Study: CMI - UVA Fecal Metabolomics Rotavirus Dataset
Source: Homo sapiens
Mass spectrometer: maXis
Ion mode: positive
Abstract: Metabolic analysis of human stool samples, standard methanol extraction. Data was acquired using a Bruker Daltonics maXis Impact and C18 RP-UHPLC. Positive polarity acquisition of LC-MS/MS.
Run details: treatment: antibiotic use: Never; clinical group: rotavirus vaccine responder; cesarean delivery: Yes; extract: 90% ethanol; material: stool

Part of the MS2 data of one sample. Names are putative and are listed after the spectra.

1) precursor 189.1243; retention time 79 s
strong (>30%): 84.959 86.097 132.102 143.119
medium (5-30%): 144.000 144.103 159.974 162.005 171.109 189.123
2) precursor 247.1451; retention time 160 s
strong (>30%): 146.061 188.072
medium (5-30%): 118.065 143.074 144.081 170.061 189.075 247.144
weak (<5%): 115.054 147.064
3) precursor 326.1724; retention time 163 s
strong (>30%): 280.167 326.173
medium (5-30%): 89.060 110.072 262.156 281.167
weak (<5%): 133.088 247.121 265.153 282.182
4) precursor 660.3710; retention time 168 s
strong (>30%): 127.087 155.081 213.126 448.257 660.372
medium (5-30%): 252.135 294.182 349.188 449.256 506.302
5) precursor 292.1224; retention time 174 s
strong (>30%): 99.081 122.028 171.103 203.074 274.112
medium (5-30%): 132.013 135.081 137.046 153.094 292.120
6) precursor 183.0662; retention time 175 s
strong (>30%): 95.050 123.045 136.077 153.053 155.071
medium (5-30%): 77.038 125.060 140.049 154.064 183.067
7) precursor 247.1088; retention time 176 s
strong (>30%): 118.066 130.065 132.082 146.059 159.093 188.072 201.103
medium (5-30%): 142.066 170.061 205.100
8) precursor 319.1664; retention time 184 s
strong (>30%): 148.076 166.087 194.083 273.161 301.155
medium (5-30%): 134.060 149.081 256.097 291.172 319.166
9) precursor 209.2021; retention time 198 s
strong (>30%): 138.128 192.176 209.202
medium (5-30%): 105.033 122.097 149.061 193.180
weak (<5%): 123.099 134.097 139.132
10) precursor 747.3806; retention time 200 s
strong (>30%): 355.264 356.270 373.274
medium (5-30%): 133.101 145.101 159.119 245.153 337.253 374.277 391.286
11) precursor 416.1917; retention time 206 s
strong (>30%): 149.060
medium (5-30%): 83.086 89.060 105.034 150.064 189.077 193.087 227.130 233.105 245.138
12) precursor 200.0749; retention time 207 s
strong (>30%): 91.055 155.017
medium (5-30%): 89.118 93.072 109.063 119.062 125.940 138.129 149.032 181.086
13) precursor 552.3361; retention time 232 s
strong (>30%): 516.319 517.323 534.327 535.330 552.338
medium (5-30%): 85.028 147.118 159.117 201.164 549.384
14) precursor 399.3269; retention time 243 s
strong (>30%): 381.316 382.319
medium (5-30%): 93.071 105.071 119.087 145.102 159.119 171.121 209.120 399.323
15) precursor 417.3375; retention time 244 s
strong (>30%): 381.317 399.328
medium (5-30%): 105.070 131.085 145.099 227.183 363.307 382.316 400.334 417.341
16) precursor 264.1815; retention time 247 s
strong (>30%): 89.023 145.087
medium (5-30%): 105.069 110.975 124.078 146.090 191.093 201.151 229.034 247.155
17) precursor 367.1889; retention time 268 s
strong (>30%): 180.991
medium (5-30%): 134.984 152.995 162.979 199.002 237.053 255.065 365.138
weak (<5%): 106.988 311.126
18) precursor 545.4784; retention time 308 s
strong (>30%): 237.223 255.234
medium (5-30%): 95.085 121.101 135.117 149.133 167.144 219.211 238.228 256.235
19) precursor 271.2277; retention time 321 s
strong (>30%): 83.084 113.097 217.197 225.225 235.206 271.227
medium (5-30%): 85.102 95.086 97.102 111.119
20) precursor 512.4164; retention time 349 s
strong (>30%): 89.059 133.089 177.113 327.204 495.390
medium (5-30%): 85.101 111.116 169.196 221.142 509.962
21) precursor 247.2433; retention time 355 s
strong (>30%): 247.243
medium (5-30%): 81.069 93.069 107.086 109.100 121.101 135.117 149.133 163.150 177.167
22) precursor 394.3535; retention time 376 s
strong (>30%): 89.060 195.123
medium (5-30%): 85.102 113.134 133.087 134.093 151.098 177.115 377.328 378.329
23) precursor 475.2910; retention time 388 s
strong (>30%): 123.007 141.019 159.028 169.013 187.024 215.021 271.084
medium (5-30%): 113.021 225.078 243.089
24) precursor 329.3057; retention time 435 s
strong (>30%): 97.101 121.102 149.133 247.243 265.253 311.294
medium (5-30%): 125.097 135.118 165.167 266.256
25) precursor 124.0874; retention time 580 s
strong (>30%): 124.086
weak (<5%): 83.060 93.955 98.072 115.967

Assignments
1 (189.1243): Ion C8H17N2O3+, likely [M+H]+ of C8H16N2O3; structure open. Likely class: Carboxylic acids and derivatives. (p = 0.94).
Annotated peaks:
- m/z 86.097 C5H12N+
- m/z 132.102 C6H14NO2+
- m/z 143.119 C7H15N2O+
- m/z 144.103 C7H14NO2+
- m/z 189.123 C8H17N2O3+ (precursor)
Structure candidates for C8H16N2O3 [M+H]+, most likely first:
- 38% Gly-Leu, CC(C)CC(NC(=O)CN)C(=O)O
- 12% Gly-Ile, CCC(C)C(NC(=O)CN)C(=O)O
- 3% H-Gly-NLE-OH, CCCCC(NC(=O)CN)C(=O)O
- 47% not listed
2 (247.1451): Ion formula C14H19N2O2+; adduct and structure open. (p = 1.00).
Annotated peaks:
- m/z 115.054 C9H7+
- m/z 118.065 C8H8N+
- m/z 144.081 C10H10N+
- m/z 146.061 C9H8NO+
- m/z 170.061 C11H8NO+
- m/z 188.072 C11H10NO2+
- m/z 247.144 C14H19N2O2+ (precursor)
3 (326.1724): Ion C15H24N3O5+, likely [M+H]+ of C15H23N3O5; structure open. Likely class: Carboxylic acids and derivatives.
Annotated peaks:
- m/z 89.060 C4H9O2+
- m/z 110.072 C5H8N3+
- m/z 262.156 C14H20N3O2+
- m/z 280.167 C14H22N3O3+
- m/z 282.182 C14H24N3O3+
- m/z 326.173 C15H24N3O5+ (precursor)
Structure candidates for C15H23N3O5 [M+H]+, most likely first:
- 20% O=C(O)CCCCCCCC(=O)NC(Cc1cnc[nH]1)C(=O)O (in silico)
- 80% not listed
4 (660.3710): Ion C32H50N7O8+, likely [M+H]+ of C32H49N7O8; structure open. Likely class: Polypeptides.
Annotated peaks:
- m/z 127.087 C6H11N2O+
- m/z 155.081 C7H11N2O2+
- m/z 252.135 C12H18N3O3+
- m/z 294.182 C15H24N3O3+
- m/z 349.188 C17H25N4O4+
- m/z 448.257 C22H34N5O5+
- m/z 660.372 C32H50N7O8+ (precursor)
Structure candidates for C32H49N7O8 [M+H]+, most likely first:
- 15% CC(C)C(NC(=O)C1CCCN1C(=O)C1CCCN1C(=O)C1CCCN1C(=O)CN)C(=O)N1CCCC1C(=O)N1CCCC1C(=O)O (in silico)
- 85% not listed
5 (292.1224): Ion C12H22NO5S+, likely [M+H]+ of C12H21NO5S; structure open. Likely class: Carboxylic acids and derivatives.
Annotated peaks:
- m/z 99.081 C6H11O+
- m/z 122.028 C3H8NO2S+
- m/z 132.013 C4H6NO2S+
- m/z 135.081 C9H11O+
- m/z 171.103 C9H15O3+
- m/z 203.074 C9H15O3S+
- m/z 274.112 C12H20NO4S+
- m/z 292.120 C12H22NO5S+ (precursor)
6 (183.0662): Ion formula C9H11O4+; adduct and structure open. (p = 1.00).
Annotated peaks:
- m/z 77.038 C6H5+
- m/z 95.050 C6H7O+
- m/z 123.045 C7H7O2+
- m/z 125.060 C7H9O2+
- m/z 155.071 C8H11O3+
- m/z 183.067 C9H11O4+ (precursor)
Structure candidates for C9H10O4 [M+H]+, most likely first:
- 10% Syringaldehyde, COc1cc(C=O)cc(OC)c1O
- 90% not listed
7 (247.1088): [M+H]+ of N-Acetyltryptophan (C13H14N2O3); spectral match. CC(=O)NC(Cc1c[nH]c2ccccc12)C(=O)O.
Annotated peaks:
- m/z 118.066 C8H8N+
- m/z 130.065 C9H8N+ indolylmethyl (quinolinium)
- m/z 132.082 C9H10N+
- m/z 142.066 C10H8N+
- m/z 159.093 C10H11N2+ tryptophan immonium
- m/z 170.061 C11H8NO+
- m/z 188.072 C11H10NO2+
- m/z 201.103 C12H13N2O+
8 (319.1664): Ion C17H23N2O4+, likely [M+H]+ of C17H22N2O4; structure open.
Annotated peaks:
- m/z 134.060 C8H8NO+
- m/z 148.076 C9H10NO+
- m/z 166.087 C9H12NO2+
- m/z 256.097 C15H14NO3+
- m/z 273.161 C16H21N2O2+
- m/z 291.172 C16H23N2O3+
- m/z 301.155 C17H21N2O3+
- m/z 319.166 C17H23N2O4+ (precursor)
9 (209.2021): Ion formula C13H25N2+; adduct and structure open. (p = 0.94).
Annotated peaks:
- m/z 122.097 C8H12N+
- m/z 138.128 C9H16N+
- m/z 192.176 C13H22N+
- m/z 209.202 C13H25N2+ (precursor)
10 (747.3806): Ion formula C36H59O16+; adduct and structure open. Likely class: Steroids and steroid derivatives. (p = 1.00).
Annotated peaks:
- m/z 133.101 C10H13+
- m/z 337.253 C24H33O+
- m/z 355.264 C24H35O2+
- m/z 373.274 C24H37O3+
- m/z 391.286 C24H39O4+
11 (416.1917): Ion C19H30NO9+, likely [M+NH4]+ of C19H26O9; structure open. Likely class: Benzene and substituted derivatives. (p = 0.93).
Annotated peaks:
- m/z 83.086 C6H11+
- m/z 89.060 C4H9O2+
- m/z 105.034 C7H5O+
- m/z 149.060 C9H9O2+
- m/z 189.077 C8H13O5+
- m/z 193.087 C11H13O3+
- m/z 227.130 C15H17NO+•
Structure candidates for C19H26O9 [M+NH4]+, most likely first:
- 21% O=C(CCC(=O)OCCOCCOC(=O)c1ccccc1)OCCOCCO (in silico)
- 79% not listed
12 (200.0749): Ion formula C9H14NO2S+; adduct and structure open.
Annotated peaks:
- m/z 91.055 C7H7+
- m/z 155.017 C7H7O2S+
13 (552.3361): Ion formula C30H50NO6S+; adduct and structure open.
Annotated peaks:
- m/z 85.028 C4H5O2+
- m/z 147.118 C11H15+
- m/z 159.117 C12H15+
- m/z 201.164 C15H21+
- m/z 534.327 C30H48NO5S+
- m/z 552.338 C30H50NO6S+ (precursor)
14 (399.3269): Ion formula C27H43O2+; adduct and structure open. Likely class: Steroids and steroid derivatives.
Annotated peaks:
- m/z 93.071 C7H9+
- m/z 145.102 C11H13+
- m/z 381.316 C27H41O+
- m/z 399.323 C27H43O2+ (precursor)
Structure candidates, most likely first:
- 30% Secalciferol, C=C1CCC(O)CC1=CC=C1CCCC2(C)C1CCC2C(C)CCC(O)C(C)(C)O as [M+H-H2O]+
- 19% CC1=C(C=CC2=CCCC3(C)C2CCC3C(C)CCCC(C)C)CC(O)CC1=O as [M+H]+
- 13% 9,10-seco-5,7,10(19),22-cholestatetraene-1,3-diol, C=C1C(=CC=C2CCCC3(C)C2CCC3C(C)C=CCC(C)C)CC(O)CC1O as [M+H]+
- 38% not listed
15 (417.3375): Ion formula C27H45O3+; adduct and structure open. Likely class: Steroids and steroid derivatives. (p = 1.00).
Annotated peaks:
- m/z 105.070 C8H9+
- m/z 131.085 C10H11+
- m/z 363.307 C27H39+
- m/z 381.317 C27H41O+
- m/z 399.328 C27H43O2+
- m/z 417.341 C27H45O3+ (precursor)
Structure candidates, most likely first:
- 19% epoxy-7alpha-hydroxycholesterol, CC(CCC1OC1(C)C)C1CCC2C3C(O)C=C4CC(O)CCC4(C)C3CCC12C as [M+H]+
- 18% Calcitriol, C=C1C(=CC=C2CCCC3(C)C2CCC3C(C)CCCC(C)(C)O)CC(O)CC1O as [M+H]+
- 10% Secalciferol, C=C1CCC(O)CC1=CC=C1CCCC2(C)C1CCC2C(C)CCC(O)C(C)(C)O as [M+H]+
- 5% 5beta-Bufol, CC(CCCC(C)(O)CO)C1CCC2C3C(O)CC4CC(O)CCC4(C)C3CC(O)C12C as [M+H-2H2O]+
- 48% not listed
16 (264.1815): Ion formula C12H26NO5+; adduct and structure open. (p = 0.91).
Annotated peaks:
- m/z 89.023 C3H5O3+
- m/z 105.069 C8H9+
- m/z 145.087 C7H13O3+
- m/z 191.093 C8H15O5+
- m/z 247.155 C12H23O5+
17 (367.1889): Ion C16H32O7P+, likely [M+H]+ of C16H31O7P; structure open. Likely class: Organic phosphonic acids and derivatives.
Annotated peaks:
- m/z 134.984 C3H4O4P+
- m/z 152.995 C3H6O5P+
- m/z 162.979 C4H4O5P+
- m/z 180.991 C4H6O6P+
- m/z 199.002 C4H8O7P+
- m/z 237.053 C8H14O6P+
Structure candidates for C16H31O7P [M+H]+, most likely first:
- 7% CCCCOC(=O)CC(C(=O)O)P(=O)(OCCCC)OCCCC (in silico)
- 5% CCCCOC(=O)CC(C(=O)OCCCC)P(=O)(OCC)OCC (in silico)
- 88% not listed
18 (545.4784): Ion formula C32H65O6+; adduct and structure open. Likely class: Fatty Acyls. (p = 0.99).
Annotated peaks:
- m/z 95.085 C7H11+
- m/z 121.101 C9H13+
- m/z 135.117 C10H15+
- m/z 149.133 C11H17+
- m/z 167.144 C11H19O+
- m/z 219.211 C16H27+
- m/z 255.234 C16H31O2+
19 (271.2277): Ion C16H31O3+, likely [M+H]+ of C16H30O3; structure open.
Annotated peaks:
- m/z 85.102 C6H13+
- m/z 95.086 C7H11+
- m/z 97.102 C7H13+
- m/z 113.097 C7H13O+
- m/z 217.197 C16H25+
- m/z 235.206 C16H27O+
- m/z 271.227 C16H31O3+ (precursor)
Structure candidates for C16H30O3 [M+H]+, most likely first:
- 26% 10-keto palmitic acid, CCCCCCC(=O)CCCCCCCCC(=O)O
- 74% not listed
20 (512.4164): Ion formula C26H58NO8+; adduct and structure open.
Annotated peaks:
- m/z 85.101 C6H13+
- m/z 89.059 C4H9O2+
- m/z 169.196 C12H25+
- m/z 177.113 C8H17O4+
- m/z 221.142 C13H19NO2+•
- m/z 327.204 C14H31O8+
- m/z 495.390 C26H55O8+
21 (247.2433): Ion formula C18H31+; adduct and structure open. Another ion of the same compound would help confirm this.
Annotated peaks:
- m/z 81.069 C6H9+
- m/z 107.086 C8H11+
- m/z 121.101 C9H13+
- m/z 135.117 C10H15+
- m/z 149.133 C11H17+
- m/z 247.243 C18H31+ (precursor)
22 (394.3535): Ion C21H48NO5+, likely [M+NH4]+ of C21H44O5; structure open. Likely class: Organooxygen compounds. (p = 0.90).
Annotated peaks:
- m/z 85.102 C6H13+
- m/z 113.134 C8H17+
- m/z 195.123 C8H19O5+
- m/z 377.328 C21H45O5+
Structure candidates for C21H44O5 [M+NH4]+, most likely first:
- 25% 2-[2-[2-(2-tridecoxyethoxy)ethoxy]ethoxy]ethanol, CCCCCCCCCCCCCOCCOCCOCCOCCO
- 3% 2-[2-[2-[2-(11-methyldodecoxy)ethoxy]ethoxy]ethoxy]ethanol, CC(C)CCCCCCCCCCOCCOCCOCCOCCO
- 72% not listed
23 (475.2910): Ion C24H43O9+, likely [M+H]+ of C24H42O9; structure open. Likely class: Carboxylic acids and derivatives. (p = 0.91).
Annotated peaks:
- m/z 141.019 C6H5O4+
- m/z 169.013 C7H5O5+
- m/z 187.024 C7H7O6+
- m/z 225.078 C11H13O5+
Structure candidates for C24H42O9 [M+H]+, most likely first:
- 15% CCCCOC(=O)CC(C(=O)OCCCC)C(C(=O)OCCCC)C(O)C(=O)OCCCC (in silico)
- 85% not listed
24 (329.3057): Ion C20H41O3+, likely [M+H]+ of C20H40O3; structure open. Likely class: Fatty Acyls. (p = 0.94).
Annotated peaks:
- m/z 97.101 C7H13+
- m/z 121.102 C9H13+
- m/z 125.097 C8H13O+
- m/z 135.118 C10H15+
- m/z 149.133 C11H17+
- m/z 247.243 C18H31+
- m/z 265.253 C18H33O+
Structure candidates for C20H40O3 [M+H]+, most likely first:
- 9% ethyl 12-hydroxyoctadecanoate, CCCCCCC(O)CCCCCCCCCCC(=O)OCC
- 7% ethyl 10-hydroxyoctadecanoate, CCCCCCCCC(O)CCCCCCCCC(=O)OCC
- 6% ethyl 9-hydroxyoctadecanoate, CCCCCCCCCC(O)CCCCCCCC(=O)OCC
- 78% not listed
25 (124.0874): Ion formula C6H10N3+; adduct and structure open. (p = 1.00).
Annotated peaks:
- m/z 83.060 C4H7N2+
- m/z 98.072 C4H8N3+
- m/z 124.086 C6H10N3+ (precursor)
